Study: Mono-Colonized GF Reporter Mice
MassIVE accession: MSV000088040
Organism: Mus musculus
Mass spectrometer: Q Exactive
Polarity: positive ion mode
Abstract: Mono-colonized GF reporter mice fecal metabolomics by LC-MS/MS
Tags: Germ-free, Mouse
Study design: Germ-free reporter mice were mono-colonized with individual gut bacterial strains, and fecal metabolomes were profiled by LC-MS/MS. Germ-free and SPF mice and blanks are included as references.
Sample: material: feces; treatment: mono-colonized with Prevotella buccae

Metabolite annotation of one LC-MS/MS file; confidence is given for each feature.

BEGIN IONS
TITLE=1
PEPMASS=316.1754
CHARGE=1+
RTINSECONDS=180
74.097 999
111.044 276 C6H7O2+
155.071 273 C8H11O3+
113.060 252 C6H9O2+
169.086 230 C9H13O3+
97.065 230 C6H9O+
123.081 219
109.065 189 C7H9O+
101.060 170 C5H9O2+
111.081 160 C7H11O+
179.107 159 C11H15O2+
133.102 151 C10H13+
125.060 147 C7H9O2+
281.139 145 C15H21O5+
203.071 145 C12H11O3+
137.097 125 C9H13O+
139.076 123 C8H11O2+
115.076 120 C6H11O2+
253.143 111 C14H21O4+
121.102 108
161.096 106 C11H13O+
221.081 106 C12H13O4+
109.101 102 C8H13+
183.102 102 C10H15O3+
299.150 100 C15H23O6+
99.044 98 C5H7O2+
95.086 98 C7H11+
93.070 88 C7H9+
END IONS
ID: The ion is C15H26NO6+. Estimated probability 0.93.

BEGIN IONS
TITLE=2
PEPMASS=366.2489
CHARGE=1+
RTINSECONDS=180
97.065 999 C6H9O+
101.060 670 C5H9O2+
123.081 615
131.071 519 C6H11O3+
115.076 489 C6H11O2+
59.050 434 C3H7O+
99.044 341 C5H7O2+
113.060 324 C6H9O2+
55.055 268 C4H7+
95.086 261 C7H11+
99.081 214 C6H11O+
73.065 212 C4H9O+
69.070 172 C5H9+
109.065 168 C7H9O+
111.081 151 C7H11O+
121.101 144
141.092 127 C8H13O2+
57.034 123 C3H5O+
71.050 108 C4H7O+
169.086 103 C9H13O3+
125.060 102 C7H9O2+
95.049 101 C6H7O+
75.044 98 C3H7O2+
79.055 90 C6H7+
83.049 87 C5H7O+
111.044 83 C6H7O2+
67.055 80 C5H7+
81.070 79 C6H9+
END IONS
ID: Ion C17H36NO7+, likely [M+NH4]+ of C17H32O7; structure open. Estimated probability 0.91.

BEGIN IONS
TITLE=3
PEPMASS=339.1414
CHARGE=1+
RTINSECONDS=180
339.142 999 precursor
209.079 830 C9H14NaO4+
279.121 639 C13H20NaO5+
97.065 543 C6H9O+
101.060 483 C5H9O2+
123.081 432
125.021 310 C4H6NaO3+
73.065 253 C4H9O+
99.044 232 C5H7O2+
115.076 232 C6H11O2+
59.050 218 C3H7O+
191.105 217 C10H16NaO2+
123.042 207 C5H8NaO2+
113.060 184 C6H9O2+
109.065 183 C7H9O+
181.084 177 C8H14NaO3+
111.081 152 C7H11O+
125.060 150 C7H9O2+
95.049 134 C6H7O+
55.055 127 C4H7+
95.086 125 C7H11+
280.124 116
141.091 115 C8H13O2+
81.070 111 C6H9+
69.070 109 C5H9+
251.126 109 C12H20NaO4+
57.034 106 C3H5O+
193.084 104 C9H14NaO3+
END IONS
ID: Ion C15H24NaO7+, likely [M+Na]+ of C15H24O7; structure open. Estimated probability 0.91.
